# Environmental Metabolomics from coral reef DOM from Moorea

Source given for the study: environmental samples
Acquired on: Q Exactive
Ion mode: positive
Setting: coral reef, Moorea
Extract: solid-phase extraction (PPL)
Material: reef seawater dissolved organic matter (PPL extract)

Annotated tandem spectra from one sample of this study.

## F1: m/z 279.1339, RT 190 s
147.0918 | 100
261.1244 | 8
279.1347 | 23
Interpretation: The ion is C14H19N2O4+. Likely class: Nucleoside and nucleotide analogues. Estimated probability 1.00.
Peaks:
147.0918 = C9H11N2+
261.1244 = C14H17N2O3+
279.1347 = precursor

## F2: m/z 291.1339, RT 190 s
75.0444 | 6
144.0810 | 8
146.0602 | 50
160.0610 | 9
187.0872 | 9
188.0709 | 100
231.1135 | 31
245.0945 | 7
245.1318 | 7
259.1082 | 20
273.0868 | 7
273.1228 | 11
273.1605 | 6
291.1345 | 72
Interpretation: The ion is C15H19N2O4+. Estimated probability 1.00.
Peaks:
75.0444 = C3H7O2+
144.0810 = C10H10N+
146.0602 = C9H8NO+
160.0610 = C6H10NO4+
187.0872 = C11H11N2O+
188.0709 = C11H10NO2+
231.1135 = C13H15N2O2+
259.1082 = C14H15N2O3+
273.1228 = C15H17N2O3+
291.1345 = precursor

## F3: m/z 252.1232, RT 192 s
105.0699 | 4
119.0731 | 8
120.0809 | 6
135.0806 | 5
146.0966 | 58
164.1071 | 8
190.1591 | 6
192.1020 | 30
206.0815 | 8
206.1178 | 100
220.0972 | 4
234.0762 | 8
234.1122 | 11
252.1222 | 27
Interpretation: C13H18NO4+; most likely C13H17NO4 as [M+H]+. No structure assigned. Likely class: Carboxylic acids and derivatives. Estimated probability 0.96.
Peaks:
120.0809 = C8H10N+
135.0806 = C9H11O+
146.0966 = C10H12N+
164.1071 = C10H14NO+
192.1020 = C11H14NO2+
206.0815 = C11H12NO3+
206.1178 = C12H16NO2+
220.0972 = C12H14NO3+
234.1122 = C13H16NO3+
252.1222 = precursor
Chance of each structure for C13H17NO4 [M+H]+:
COC(=O)C(C)NC(Cc1ccccc1)C(=O)O (in silico) (0.10)
1-methyl hydrogen 3-phenyl-2(s),2'(s)-iminodipropionate, COC(=O)C(Cc1ccccc1)NC(C)C(=O)O (0.08)
CC(CC(=O)O)NC(Cc1ccccc1)C(=O)O (in silico) (0.04)
none of these (0.78)

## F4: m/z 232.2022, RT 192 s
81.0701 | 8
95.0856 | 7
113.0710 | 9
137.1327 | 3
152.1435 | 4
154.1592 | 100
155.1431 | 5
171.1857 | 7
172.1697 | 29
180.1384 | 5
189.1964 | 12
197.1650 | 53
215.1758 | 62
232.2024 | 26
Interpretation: C11H26N3O2+; most likely C11H25N3O2 as [M+H]+. No structure assigned. Estimated probability 0.77.
Peaks:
81.0701 = C6H9+
95.0856 = C7H11+
113.0710 = C5H9N2O+
152.1435 = C10H18N+
154.1592 = C10H20N+
155.1431 = C10H19O+
171.1857 = C10H23N2+
172.1697 = C10H22NO+
189.1964 = C10H25N2O+
197.1650 = C11H21N2O+
215.1758 = C11H23N2O2+
232.2024 = precursor

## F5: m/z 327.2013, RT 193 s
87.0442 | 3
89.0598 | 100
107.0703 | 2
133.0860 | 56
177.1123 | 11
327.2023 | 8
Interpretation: heptaethylene glycol, OCCOCCOCCOCCOCCOCCOCCO; C14H30O8, [M+H]+. No standard was run. Likely class: Organooxygen compounds. Estimated probability 0.98.
Peaks:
89.0598 = C4H9O2+ (piece *CCOCCO)
133.0860 = C6H13O3+ (piece *CCOCCOCCO)
177.1123 = C8H17O4+ (piece *CCOCCOCCOCCO)
327.2023 = precursor
Chance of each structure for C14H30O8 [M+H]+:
heptaethylene glycol, OCCOCCOCCOCCOCCOCCOCCO (0.98)
none of these (0.02)

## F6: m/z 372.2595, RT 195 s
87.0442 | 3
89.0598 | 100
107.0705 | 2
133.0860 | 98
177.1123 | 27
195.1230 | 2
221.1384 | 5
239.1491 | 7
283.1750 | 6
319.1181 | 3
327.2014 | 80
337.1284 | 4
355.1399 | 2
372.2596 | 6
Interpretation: C16H38NO8+; most likely C16H34O8 as [M+NH4]+. No structure assigned. Likely class: Organooxygen compounds. Estimated probability 0.96.
Peaks:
89.0598 = C4H9O2+
133.0860 = C6H13O3+
177.1123 = C8H17O4+
239.1491 = C10H23O6+
283.1750 = C12H27O7+
327.2014 = C14H31O8+
372.2596 = precursor
Chance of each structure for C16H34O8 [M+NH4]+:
CCOCCOCCOCCOCCOCCOCCOCCO (0.20)
none of these (0.80)

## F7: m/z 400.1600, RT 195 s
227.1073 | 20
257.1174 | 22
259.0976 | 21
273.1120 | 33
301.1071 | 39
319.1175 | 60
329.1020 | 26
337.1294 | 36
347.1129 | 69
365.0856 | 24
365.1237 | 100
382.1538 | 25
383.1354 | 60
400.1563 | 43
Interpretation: C18H26NO9+; most likely C18H22O9 as [M+NH4]+. No structure assigned. Estimated probability 0.97.
Peaks:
227.1073 = C15H15O2+
257.1174 = C16H17O3+
259.0976 = C15H15O4+
273.1120 = C16H17O4+
301.1071 = C17H17O5+
319.1175 = C17H19O6+
329.1020 = C18H17O6+
337.1294 = C17H21O7+
347.1129 = C18H19O7+
365.1237 = C18H21O8+
400.1563 = precursor

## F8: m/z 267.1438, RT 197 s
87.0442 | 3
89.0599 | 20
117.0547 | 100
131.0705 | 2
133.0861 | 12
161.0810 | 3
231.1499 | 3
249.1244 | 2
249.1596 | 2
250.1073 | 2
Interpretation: C11H23O7+; most likely C11H22O7 as [M+H]+. No structure assigned. Likely class: Carboxylic acids and derivatives. Estimated probability 0.99.
Peaks:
89.0599 = C4H9O2+
117.0547 = C5H9O3+
133.0861 = C6H13O3+
Chance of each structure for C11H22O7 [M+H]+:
COC(=O)COCCOCCOCCOCCO (0.37)
none of these (0.63)

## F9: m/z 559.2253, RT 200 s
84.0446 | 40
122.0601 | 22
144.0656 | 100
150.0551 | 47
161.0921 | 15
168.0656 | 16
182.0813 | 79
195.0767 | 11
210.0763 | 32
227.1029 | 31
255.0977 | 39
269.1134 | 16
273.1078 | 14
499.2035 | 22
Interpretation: C23H35N4O12+; most likely C23H34N4O12 as [M+H]+. No structure assigned. Estimated probability 0.90.
Peaks:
84.0446 = C4H6NO+
122.0601 = C7H8NO+
144.0656 = C6H10NO3+
150.0551 = C8H8NO2+
161.0921 = C6H13N2O3+
168.0656 = C8H10NO3+
182.0813 = C9H12NO3+
195.0767 = C9H11N2O3+
210.0763 = C10H12NO4+
227.1029 = C10H15N2O4+
255.0977 = C11H15N2O5+
269.1134 = C12H17N2O5+
273.1078 = C11H17N2O6+
499.2035 = C21H31N4O10+

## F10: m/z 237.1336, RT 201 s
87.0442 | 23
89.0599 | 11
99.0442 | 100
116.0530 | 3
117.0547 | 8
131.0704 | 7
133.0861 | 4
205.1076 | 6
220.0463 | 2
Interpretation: The ion is C10H21O6+. Likely class: Carboxylic acids and derivatives. Estimated probability 1.00.
Peaks:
87.0442 = C4H7O2+
89.0599 = C4H9O2+
99.0442 = C5H7O2+
117.0547 = C5H9O3+
131.0704 = C6H11O3+
133.0861 = C6H13O3+
205.1076 = C9H17O5+

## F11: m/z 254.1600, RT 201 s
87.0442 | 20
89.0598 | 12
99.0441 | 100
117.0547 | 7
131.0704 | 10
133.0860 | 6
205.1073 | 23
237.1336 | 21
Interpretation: C10H24NO6+; most likely C10H20O6 as [M+NH4]+. No structure assigned. Estimated probability 0.98.
Peaks:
87.0442 = C4H7O2+
89.0598 = C4H9O2+
99.0441 = C5H7O2+
117.0547 = C5H9O3+
131.0704 = C6H11O3+
133.0860 = C6H13O3+
205.1073 = C9H17O5+
237.1336 = C10H21O6+
Chance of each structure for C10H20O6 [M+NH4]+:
methyl 3-[2-[2-(2-hydroxyethoxy)ethoxy]ethoxy]propanoate, COC(=O)CCOCCOCCOCCO (0.21)
COCCOC(=O)CCOCCOCCO (in silico) (0.03)
none of these (0.76)

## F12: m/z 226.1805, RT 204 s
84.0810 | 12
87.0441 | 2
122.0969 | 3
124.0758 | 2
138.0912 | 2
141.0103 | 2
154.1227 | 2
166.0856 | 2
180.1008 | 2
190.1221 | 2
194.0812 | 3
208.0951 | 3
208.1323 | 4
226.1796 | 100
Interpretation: The ion is C13H24NO2+. This ion alone may not settle the call. Estimated probability 0.91.
Peaks:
87.0441 = C4H7O2+
154.1227 = C9H16NO+
226.1796 = precursor

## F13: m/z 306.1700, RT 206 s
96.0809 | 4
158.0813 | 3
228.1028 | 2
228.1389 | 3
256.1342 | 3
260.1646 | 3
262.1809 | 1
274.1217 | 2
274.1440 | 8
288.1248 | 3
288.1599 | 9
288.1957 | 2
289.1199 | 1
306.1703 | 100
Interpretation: C17H24NO4+; most likely C17H23NO4 as [M+H]+. No structure assigned. Estimated probability 0.85.
Peaks:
96.0809 = C6H10N+
158.0813 = C7H12NO3+
228.1028 = C14H14NO2+
228.1389 = C15H18NO+
256.1342 = C16H18NO2+
260.1646 = C16H22NO2+
262.1809 = C16H24NO2+
274.1440 = C16H20NO3+
288.1599 = C17H22NO3+
306.1703 = precursor

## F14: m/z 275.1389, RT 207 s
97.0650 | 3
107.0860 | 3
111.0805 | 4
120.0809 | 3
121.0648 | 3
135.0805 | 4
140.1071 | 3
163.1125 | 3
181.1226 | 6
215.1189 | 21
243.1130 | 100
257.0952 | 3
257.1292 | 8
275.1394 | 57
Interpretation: The ion is C15H19N2O3+. Estimated probability 0.99.
Peaks:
135.0805 = C9H11O+
181.1226 = C11H17O2+
215.1189 = C13H15N2O+
243.1130 = C14H15N2O2+
257.1292 = C15H17N2O2+
275.1394 = precursor

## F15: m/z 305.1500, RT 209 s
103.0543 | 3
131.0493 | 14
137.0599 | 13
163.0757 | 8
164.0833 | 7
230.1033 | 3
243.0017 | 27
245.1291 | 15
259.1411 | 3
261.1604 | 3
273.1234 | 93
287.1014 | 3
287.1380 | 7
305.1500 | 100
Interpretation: C16H21N2O4+; most likely C16H20N2O4 as [M+H]+. No structure assigned. Estimated probability 0.89.
Peaks:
131.0493 = C9H7O+
137.0599 = C8H9O2+
163.0757 = C10H11O2+
245.1291 = C14H17N2O2+
273.1234 = C15H17N2O3+
305.1500 = precursor
Chance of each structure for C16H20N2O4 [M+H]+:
Tomaymycin, CC=C1CC2C(OC)Nc3cc(O)c(OC)cc3C(=O)N2C1 (0.27)
none of these (0.73)

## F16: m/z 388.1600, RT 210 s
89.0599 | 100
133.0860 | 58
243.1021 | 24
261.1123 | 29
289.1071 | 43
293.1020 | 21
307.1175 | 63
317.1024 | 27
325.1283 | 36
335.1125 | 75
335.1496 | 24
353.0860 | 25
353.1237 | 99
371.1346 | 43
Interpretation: C17H26NO9+; most likely C17H22O9 as [M+NH4]+. No structure assigned. Estimated probability 0.99.
Peaks:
89.0599 = C4H9O2+
133.0860 = C6H13O3+
243.1021 = C15H15O3+
261.1123 = C15H17O4+
289.1071 = C16H17O5+
293.1020 = C15H17O6+
307.1175 = C16H19O6+
317.1024 = C17H17O6+
325.1283 = C16H21O7+
335.1125 = C17H19O7+
353.1237 = C17H21O8+
371.1346 = C17H23O9+

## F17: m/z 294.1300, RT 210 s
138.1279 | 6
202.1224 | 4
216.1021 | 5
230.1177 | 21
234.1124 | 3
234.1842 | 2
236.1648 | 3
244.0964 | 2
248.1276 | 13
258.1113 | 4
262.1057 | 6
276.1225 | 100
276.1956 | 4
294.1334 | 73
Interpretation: No confident match or formula.

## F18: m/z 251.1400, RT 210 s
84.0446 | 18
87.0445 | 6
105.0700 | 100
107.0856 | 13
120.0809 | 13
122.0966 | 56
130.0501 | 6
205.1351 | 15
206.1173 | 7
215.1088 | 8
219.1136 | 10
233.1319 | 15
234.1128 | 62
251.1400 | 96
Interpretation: C13H19N2O3+; most likely C13H18N2O3 as [M+H]+. No structure assigned. Likely class: Carboxylic acids and derivatives. Estimated probability 0.92.
Peaks:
84.0446 = C4H6NO+
87.0445 = C4H7O2+
105.0700 = C8H9+
107.0856 = C8H11+
120.0809 = C8H10N+
122.0966 = C8H12N+
130.0501 = C5H8NO3+
206.1173 = C12H16NO2+
219.1136 = C12H15N2O2+
234.1128 = C13H16NO3+
251.1400 = precursor
Chance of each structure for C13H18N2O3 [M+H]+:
2-amino-5-oxo-5-(2-phenylethylamino)pentanoic acid, NC(CCC(=O)NCCc1ccccc1)C(=O)O (in silico) (0.23)
none of these (0.77)

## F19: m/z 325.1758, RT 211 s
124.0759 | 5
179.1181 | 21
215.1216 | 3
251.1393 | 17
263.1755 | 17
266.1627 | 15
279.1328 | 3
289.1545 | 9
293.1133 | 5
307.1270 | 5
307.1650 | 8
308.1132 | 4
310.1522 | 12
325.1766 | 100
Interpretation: The ion is C16H25N2O5+. Estimated probability 0.91.
Peaks:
124.0759 = C7H10NO+
179.1181 = C10H15N2O+
251.1393 = C13H19N2O3+
263.1755 = C15H23N2O2+
266.1627 = C14H22N2O3+•
289.1545 = C16H21N2O3+
307.1650 = C16H23N2O4+
310.1522 = C15H22N2O5+•
325.1766 = precursor

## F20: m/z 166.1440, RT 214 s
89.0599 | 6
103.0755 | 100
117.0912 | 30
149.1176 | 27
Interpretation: C7H20NO3+; most likely C7H16O3 as [M+NH4]+. No structure assigned. Estimated probability 0.98.
Peaks:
89.0599 = C4H9O2+
103.0755 = C5H11O2+
117.0912 = C6H13O2+
149.1176 = C7H17O3+
Chance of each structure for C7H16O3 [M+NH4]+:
1-ethoxy-2-(2-methoxyethoxy)ethane, CCOCCOCCOC (0.07)
1-ethoxy-2,3-dimethoxypropane, CCOCC(COC)OC (0.03)
none of these (0.90)

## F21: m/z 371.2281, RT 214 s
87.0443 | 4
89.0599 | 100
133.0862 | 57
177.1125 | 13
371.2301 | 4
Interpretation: The ion is C16H35O9+. Likely class: Organooxygen compounds. Estimated probability 0.99.
Peaks:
87.0443 = C4H7O2+
89.0599 = C4H9O2+
133.0862 = C6H13O3+
177.1125 = C8H17O4+
371.2301 = precursor

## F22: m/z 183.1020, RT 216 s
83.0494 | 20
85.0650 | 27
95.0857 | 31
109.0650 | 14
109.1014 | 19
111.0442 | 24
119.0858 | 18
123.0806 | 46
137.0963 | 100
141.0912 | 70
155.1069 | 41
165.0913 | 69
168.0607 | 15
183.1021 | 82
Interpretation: The ion is C10H15O3+. Estimated probability 1.00.
Peaks:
83.0494 = C5H7O+
85.0650 = C5H9O+
95.0857 = C7H11+
109.0650 = C7H9O+
109.1014 = C8H13+
111.0442 = C6H7O2+
119.0858 = C9H11+
123.0806 = C8H11O+
137.0963 = C9H13O+
141.0912 = C8H13O2+
155.1069 = C9H15O2+
165.0913 = C10H13O2+
183.1021 = precursor

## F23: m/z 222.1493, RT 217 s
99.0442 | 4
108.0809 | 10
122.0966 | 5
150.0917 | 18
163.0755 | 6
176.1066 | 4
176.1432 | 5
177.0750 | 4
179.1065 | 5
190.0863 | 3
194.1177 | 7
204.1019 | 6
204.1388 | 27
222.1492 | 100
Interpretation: The ion is C13H20NO2+. Estimated probability 0.99.
Peaks:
99.0442 = C5H7O2+
108.0809 = C7H10N+
122.0966 = C8H12N+
150.0917 = C9H12NO+
163.0755 = C10H11O2+
176.1066 = C11H14NO+
176.1432 = C12H18N+
179.1065 = C11H15O2+
194.1177 = C11H16NO2+
204.1388 = C13H18NO+
222.1492 = precursor

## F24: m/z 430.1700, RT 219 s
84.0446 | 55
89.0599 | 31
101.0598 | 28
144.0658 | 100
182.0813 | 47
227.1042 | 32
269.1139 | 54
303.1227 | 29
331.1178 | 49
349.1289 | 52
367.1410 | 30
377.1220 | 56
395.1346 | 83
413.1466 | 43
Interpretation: The ion is C19H28NO10+. Estimated probability 0.97.
Peaks:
89.0599 = C4H9O2+
101.0598 = C5H9O2+
182.0813 = C9H12NO3+
303.1227 = C17H19O5+
331.1178 = C18H19O6+
349.1289 = C18H21O7+
395.1346 = C19H23O9+

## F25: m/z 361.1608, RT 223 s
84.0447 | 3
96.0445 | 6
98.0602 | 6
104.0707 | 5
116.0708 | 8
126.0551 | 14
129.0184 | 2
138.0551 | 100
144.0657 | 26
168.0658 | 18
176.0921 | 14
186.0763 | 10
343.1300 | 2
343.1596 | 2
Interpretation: Tentative composition C15H25N2O8+. Estimated probability 0.62.
Peaks:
96.0445 = C5H6NO+
98.0602 = C5H8NO+
104.0707 = C4H10NO2+
116.0708 = C5H10NO2+
126.0551 = C6H8NO2+
138.0551 = C7H8NO2+
144.0657 = C6H10NO3+
168.0658 = C8H10NO3+
176.0921 = C7H14NO4+
186.0763 = C8H12NO4+
Chance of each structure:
COC(=O)C(C)NC(=O)C(C)OC1C(O)C2COC(O2)C1NC(C)=O as [M+H]+ (in silico) (0.09)
COC(=O)C(C)NC(=O)C(C)OC1C(O)C(CO)OC(O)C1NC(C)=O as [M+H-H2O]+ (in silico) (0.04)
none of these (0.87)

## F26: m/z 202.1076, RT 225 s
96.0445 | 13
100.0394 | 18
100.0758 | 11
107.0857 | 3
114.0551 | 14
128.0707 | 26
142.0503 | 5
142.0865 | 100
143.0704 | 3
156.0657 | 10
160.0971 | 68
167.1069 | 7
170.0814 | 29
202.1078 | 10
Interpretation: The ion is C9H16NO4+. Estimated probability 1.00.
Peaks:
96.0445 = C5H6NO+
100.0394 = C4H6NO2+
100.0758 = C5H10NO+
114.0551 = C5H8NO2+
128.0707 = C6H10NO2+
142.0503 = C6H8NO3+
142.0865 = C7H12NO2+
156.0657 = C7H10NO3+
160.0971 = C7H14NO3+
170.0814 = C8H12NO3+
202.1078 = precursor

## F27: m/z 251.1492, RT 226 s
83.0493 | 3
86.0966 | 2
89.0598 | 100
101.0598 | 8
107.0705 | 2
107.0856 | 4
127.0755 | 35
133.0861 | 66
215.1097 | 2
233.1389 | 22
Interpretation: C11H23O6+; most likely C11H22O6 as [M+H]+. No structure assigned. Estimated probability 0.98.
Peaks:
89.0598 = C4H9O2+
101.0598 = C5H9O2+
107.0856 = C8H11+
127.0755 = C7H11O2+
133.0861 = C6H13O3+
233.1389 = C11H21O5+

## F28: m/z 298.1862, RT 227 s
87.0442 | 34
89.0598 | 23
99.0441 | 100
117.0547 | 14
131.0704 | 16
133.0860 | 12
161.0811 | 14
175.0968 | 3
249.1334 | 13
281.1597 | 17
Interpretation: C12H28NO7+; most likely C12H24O7 as [M+NH4]+. No structure assigned. Estimated probability 0.99.
Peaks:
87.0442 = C4H7O2+
89.0598 = C4H9O2+
99.0441 = C5H7O2+
117.0547 = C5H9O3+
131.0704 = C6H11O3+
133.0860 = C6H13O3+
161.0811 = C7H13O4+
249.1334 = C11H21O6+
281.1597 = C12H25O7+
Chance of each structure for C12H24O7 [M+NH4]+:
COC(=O)CCOCCOCCOCCOCCO (0.30)
COCCOC(=O)CCOCCOCCOCCO (in silico) (0.03)
none of these (0.67)

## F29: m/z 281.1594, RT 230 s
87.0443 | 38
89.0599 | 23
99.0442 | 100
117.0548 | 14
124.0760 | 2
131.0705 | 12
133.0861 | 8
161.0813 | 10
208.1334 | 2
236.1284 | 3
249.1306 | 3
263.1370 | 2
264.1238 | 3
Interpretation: C12H25O7+; most likely C12H24O7 as [M+H]+. No structure assigned. Estimated probability 0.97.
Peaks:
87.0443 = C4H7O2+
89.0599 = C4H9O2+
99.0442 = C5H7O2+
117.0548 = C5H9O3+
131.0705 = C6H11O3+
133.0861 = C6H13O3+
161.0813 = C7H13O4+
Chance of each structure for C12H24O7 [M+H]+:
COC(=O)CCOCCOCCOCCOCCO (0.30)
COCCOC(=O)CCOCCOCCOCCO (in silico) (0.04)
none of these (0.66)

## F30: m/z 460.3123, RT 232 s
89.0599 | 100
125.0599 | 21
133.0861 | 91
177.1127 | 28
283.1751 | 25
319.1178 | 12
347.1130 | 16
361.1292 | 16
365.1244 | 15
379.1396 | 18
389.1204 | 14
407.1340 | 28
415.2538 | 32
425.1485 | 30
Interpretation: C20H46NO10+; most likely C20H42O10 as [M+NH4]+. No structure assigned. Likely class: Organooxygen compounds. Estimated probability 0.91.
Peaks:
89.0599 = C4H9O2+
125.0599 = C7H9O2+
133.0861 = C6H13O3+
177.1127 = C8H17O4+
283.1751 = C12H27O7+
415.2538 = C18H39O10+

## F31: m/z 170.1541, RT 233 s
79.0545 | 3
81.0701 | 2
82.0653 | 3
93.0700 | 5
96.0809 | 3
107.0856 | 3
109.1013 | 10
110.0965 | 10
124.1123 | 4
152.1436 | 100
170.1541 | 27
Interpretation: C10H20NO+; most likely C10H19NO as [M+H]+. No structure assigned. Estimated probability 0.90.
Peaks:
93.0700 = C7H9+
109.1013 = C8H13+
110.0965 = C7H12N+
124.1123 = C8H14N+
152.1436 = C10H18N+
170.1541 = precursor

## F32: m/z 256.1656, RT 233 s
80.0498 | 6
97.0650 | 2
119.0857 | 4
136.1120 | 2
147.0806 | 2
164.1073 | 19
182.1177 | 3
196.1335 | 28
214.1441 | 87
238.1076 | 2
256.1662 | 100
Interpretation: C12H22N3O3+; most likely C12H21N3O3 as [M+H]+. No structure assigned. Estimated probability 0.88.
Peaks:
80.0498 = C5H6N+
119.0857 = C9H11+
164.1073 = C10H14NO+
196.1335 = C11H18NO2+
214.1441 = C11H20NO3+
256.1662 = precursor

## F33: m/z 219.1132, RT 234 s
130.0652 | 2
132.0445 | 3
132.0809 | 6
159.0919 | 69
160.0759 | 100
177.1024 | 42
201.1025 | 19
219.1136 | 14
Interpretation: C12H15N2O2+; most likely C12H14N2O2 as [M+H]+. No structure assigned. Likely class: Indoles and derivatives. Estimated probability 1.00.
Peaks:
132.0809 = C9H10N+
159.0919 = C10H11N2+
160.0759 = C10H10NO+
177.1024 = C10H13N2O+
201.1025 = C12H13N2O+
219.1136 = precursor
Chance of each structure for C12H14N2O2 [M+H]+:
N-Acetylserotonin, CC(=O)NCCc1c[nH]c2ccc(O)cc12 (0.11)
3a-acetoxyl-1,2,3,3a,8,8a-hexahydropyrrolo-[2,3-b]indol, CC(=O)OC12CCNC1Nc1ccccc12 (0.03)
none of these (0.86)
